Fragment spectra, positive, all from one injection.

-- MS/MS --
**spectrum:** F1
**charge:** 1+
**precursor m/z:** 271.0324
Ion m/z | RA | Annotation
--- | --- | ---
156.0118 | 999 | C6H6NO2S+ (*S(=O)(=O)c1ccc(N)cc1)
271.0327 | 474 | C9H11N4O2S2+ precursor
108.0450 | 220 | C6H6NO+ (C3H5N3OS2 lost)
92.0502 | 193 | C6H6N+ (*c1ccc(N)cc1)
157.0182 | 69 | 
116.0274 | 61 | C3H6N3S+ (C6H5NO2S lost)
158.0078 | 60 | 
Result: Neutral formula C9H10N4O2S2 ([M+H]+); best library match sulfamethizole, SMILES Cc1nnc(NS(=O)(=O)c2ccc(N)cc2)s1. Belongs to Benzenoids > Benzene and substituted derivatives. Retention 155 s.

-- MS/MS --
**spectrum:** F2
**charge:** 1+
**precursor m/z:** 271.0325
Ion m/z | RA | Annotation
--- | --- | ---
156.0121 | 999 | C6H6NO2S+ (*S(=O)(=O)c1ccc(N)cc1)
271.0319 | 492 | C9H11N4O2S2+ precursor
108.0453 | 170 | C6H6NO+ (C3H5N3OS2 lost)
92.0500 | 130 | C6H6N+ (*c1ccc(N)cc1)
157.0145 | 65 | 
116.0284 | 49 | C3H6N3S+ (C6H5NO2S lost)
Result: C9H10N4O2S2, seen as [M+H]+. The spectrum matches sulfamethizole, Cc1nnc(NS(=O)(=O)c2ccc(N)cc2)s1 (MSI level 2). Class: Benzene and substituted derivatives. Retention 155 s.

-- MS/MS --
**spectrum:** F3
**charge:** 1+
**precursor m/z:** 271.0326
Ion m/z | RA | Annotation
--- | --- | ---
156.0119 | 999 | C6H6NO2S+ (*S(=O)(=O)c1ccc(N)cc1)
271.0328 | 542 | C9H11N4O2S2+ precursor
108.0452 | 142 | C6H6NO+ (C3H5N3OS2 lost)
92.0500 | 123 | C6H6N+ (*c1ccc(N)cc1)
157.0152 | 92 | 
116.0282 | 48 | C3H6N3S+ (C6H5NO2S lost)
158.0090 | 31 | C6H8NS2+ (C3H3N3O2 lost)
Result: [M+H]+ of sulfamethizole (C9H10N4O2S2); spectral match. Cc1nnc(NS(=O)(=O)c2ccc(N)cc2)s1. Belongs to Benzene and substituted derivatives. Retention 156 s.

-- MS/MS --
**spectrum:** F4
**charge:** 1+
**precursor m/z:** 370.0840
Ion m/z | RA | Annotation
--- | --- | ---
370.0843 | 999 | C16H15F3N3O2S+ precursor
236.0355 | 308 | 
135.0564 | 254 | 
136.0741 | 94 | 
133.0851 | 79 | 
337.1005 | 64 | 
124.0815 | 50 | 
205.0710 | 38 | 
252.0746 | 35 | C12H9F3N3+ (C4H6O2S lost)
279.1113 | 32 | C15H14F3N2+ (CHNO2S lost)
368.2508 | 29 | 
103.0401 | 24 | 
349.0063 | 24 | 
338.0082 | 23 | 
Result: Ion formula C16H15F3N3O2S+; adduct and structure open. Retention 198 s.

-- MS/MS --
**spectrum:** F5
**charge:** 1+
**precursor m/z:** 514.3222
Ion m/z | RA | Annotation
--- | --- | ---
215.1292 | 999 | C11H19O4+
514.3219 | 306 | C23H48NO11+ precursor
479.2898 | 243 | C23H43O10+ (H2O + NH3 lost)
216.1321 | 220 | 
511.2774 | 184 | 
89.0606 | 163 | C4H9O2+
497.2943 | 131 | C23H45O11+ (NH3 lost)
303.1781 | 108 | 
188.1062 | 102 | 
144.0769 | 81 | 
133.0839 | 70 | 
125.0954 | 67 | 
115.0762 | 67 | C6H11O2+
391.2409 | 67 | 
Result: Likely formula C23H44O11 ([M+NH4]+, ion C23H48NO11+). Retention 230 s.
Possible structures for C23H44O11 [M+NH4]+ (probability): 20% O=C(O)CCCCCCCC(=O)OCCOCCOCCOCCOCCOCCOCCO (in silico); 80% other

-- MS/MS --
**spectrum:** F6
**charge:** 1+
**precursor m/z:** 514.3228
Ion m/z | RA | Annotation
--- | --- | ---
215.1291 | 999 | C11H19O4+
479.2852 | 290 | C23H43O10+ (H2O + NH3 lost)
133.0861 | 288 | 
514.3199 | 246 | C23H48NO11+ precursor
177.1137 | 246 | C8H17O4+
497.2982 | 237 | C23H45O11+ (NH3 lost)
89.0608 | 183 | C4H9O2+
87.0439 | 160 | C4H7O2+
188.1056 | 129 | 
511.2774 | 113 | 
259.1545 | 104 | C13H23O5+
480.2889 | 99 | 
166.0878 | 93 | C9H12NO2+
124.0820 | 86 | 
Result: Likely formula C23H44O11 ([M+NH4]+, ion C23H48NO11+). Retention 231 s.
Possible structures for C23H44O11 [M+NH4]+ (probability): 20% O=C(O)CCCCCCCC(=O)OCCOCCOCCOCCOCCOCCOCCO (in silico); 80% other

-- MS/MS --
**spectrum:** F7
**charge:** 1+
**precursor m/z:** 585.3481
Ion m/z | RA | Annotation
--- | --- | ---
215.1288 | 999 | C11H19O4+
567.3401 | 272 | C27H51O12+ (H2O lost)
89.0602 | 218 | C4H9O2+
585.3477 | 197 | C27H53O13+ precursor
133.0860 | 168 | 
259.1568 | 157 | C13H23O5+
216.1343 | 151 | 
177.1087 | 113 | 
568.3411 | 107 | 
303.1807 | 88 | C15H27O6+
221.1386 | 73 | C10H21O5+
236.1294 | 70 | 
80.0552 | 65 | 
265.1581 | 64 | C19H21O+
Result: Likely formula C27H52O13 ([M+H]+, ion C27H53O13+). Retention 236 s.
Possible structures for C27H52O13 [M+H]+ (probability): 17% O=C(O)CCCCCCCC(=O)OCCOCCOCCOCCOCCOCCOCCOCCOCCO (in silico); 4% O=C(CCCCCCCC(=O)OCCOCCOCCOCCOCCO)OCCOCCOCCOCCO (in silico); 79% other

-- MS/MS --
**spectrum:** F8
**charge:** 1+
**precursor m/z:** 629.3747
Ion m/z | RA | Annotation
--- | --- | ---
215.1272 | 999 | C11H19O4+
611.3636 | 258 | C29H55O13+ (H2O lost)
303.1791 | 137 | 
347.2061 | 122 | C17H31O7+
216.1312 | 116 | 
133.0863 | 115 | 
89.0588 | 72 | 
115.0732 | 72 | 
197.1172 | 60 | C11H17O3+
151.1113 | 49 | C10H15O+
523.3161 | 48 | C25H47O11+ (C4H10O3 lost)
259.1526 | 46 | 
629.3759 | 44 | C29H57O14+ precursor
612.3557 | 41 | 
Result: Likely formula C29H56O14 ([M+H]+, ion C29H57O14+). Retention 238 s.
Possible structures for C29H56O14 [M+H]+ (probability): 20% O=C(O)CCCCCCCC(=O)OCCOCCOCCOCCOCCOCCOCCOCCOCCOCCO (in silico); 80% other

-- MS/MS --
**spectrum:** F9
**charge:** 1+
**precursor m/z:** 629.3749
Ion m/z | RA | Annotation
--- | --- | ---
215.1282 | 999 | C11H19O4+
303.1764 | 168 | C22H23O+
133.0882 | 166 | 
611.3646 | 146 | C29H55O13+ (H2O lost)
216.1303 | 129 | 
89.0587 | 115 | 
612.3640 | 89 | 
259.1564 | 85 | C13H23O5+
347.2123 | 78 | 
177.1171 | 67 | 
291.1716 | 65 | 
391.2323 | 59 | C19H35O8+
270.8416 | 45 | 
125.0949 | 43 | 
Result: Likely formula C29H56O14 ([M+H]+, ion C29H57O14+). Retention 239 s.
Possible structures for C29H56O14 [M+H]+ (probability): 20% O=C(O)CCCCCCCC(=O)OCCOCCOCCOCCOCCOCCOCCOCCOCCOCCO (in silico); 80% other

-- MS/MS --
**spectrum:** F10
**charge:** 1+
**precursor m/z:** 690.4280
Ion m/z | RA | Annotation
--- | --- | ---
690.4261 | 999 | C31H64NO15+ precursor
215.1284 | 641 | C11H19O4+
673.3965 | 198 | 
89.0599 | 116 | C4H9O2+
133.0880 | 105 | 
303.1786 | 97 | 
216.1308 | 95 | 
259.1558 | 82 | C13H23O5+
656.4003 | 65 | 
655.3958 | 59 | C31H59O14+ (H2O + NH3 lost)
347.2104 | 51 | 
197.1158 | 45 | 
435.2593 | 41 | 
573.3690 | 38 | C30H53O10+ (CH11NO5 lost)
Result: Likely formula C31H60O15 ([M+NH4]+, ion C31H64NO15+). Retention 240 s.
Possible structures for C31H60O15 [M+NH4]+ (probability): 19% O=C(O)CCCCCCCC(=O)OCCOCCOCCOCCOCCOCCOCCOCCOCCOCCOCCO (in silico); 81% other

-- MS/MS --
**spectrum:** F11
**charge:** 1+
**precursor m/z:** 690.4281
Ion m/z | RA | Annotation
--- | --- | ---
690.4264 | 999 | C31H64NO15+ precursor
215.1289 | 494 | C11H19O4+
303.1814 | 152 | C15H27O6+
133.0871 | 145 | 
673.3977 | 141 | 
89.0604 | 138 | C4H9O2+
216.1330 | 134 | 
259.1523 | 126 | 
197.1202 | 60 | C14H15N+•
655.3907 | 49 | C31H59O14+ (H2O + NH3 lost)
347.2082 | 40 | C17H31O7+
304.1824 | 37 | 
674.4038 | 34 | 
125.0950 | 32 | 
Result: Likely formula C31H60O15 ([M+NH4]+, ion C31H64NO15+). Retention 241 s.
Possible structures for C31H60O15 [M+NH4]+ (probability): 19% O=C(O)CCCCCCCC(=O)OCCOCCOCCOCCOCCOCCOCCOCCOCCOCCOCCO (in silico); 81% other

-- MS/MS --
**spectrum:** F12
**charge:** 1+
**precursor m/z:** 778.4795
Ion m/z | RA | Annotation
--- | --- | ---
778.4801 | 999 | C35H72NO17+ precursor
215.1284 | 900 | C11H19O4+
216.1299 | 139 | 
303.1836 | 110 | C18H25NO3+•
133.0849 | 108 | 
259.1502 | 107 | C20H19+
595.3560 | 105 | 
89.0584 | 84 | 
762.4611 | 82 | 
761.4604 | 81 | C35H69O17+ (NH3 lost)
177.1147 | 76 | 
743.4219 | 58 | 
125.0954 | 57 | 
285.1737 | 52 | 
Result: Likely formula C35H68O17 ([M+NH4]+, ion C35H72NO17+). Retention 245 s.
Possible structures for C35H68O17 [M+NH4]+ (probability): 20% O=C(O)CCCCCCCC(=O)OCCOCCOCCOCCOCCOCCOCCOCCOCCOCCOCCOCCOCCO (in silico); 80% other

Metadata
Species: Homo sapiens
MS platform: maXis impact HD
Sample: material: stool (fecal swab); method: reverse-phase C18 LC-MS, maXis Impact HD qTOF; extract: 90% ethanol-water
Title: American Gut Phase 1 - Metabolomics
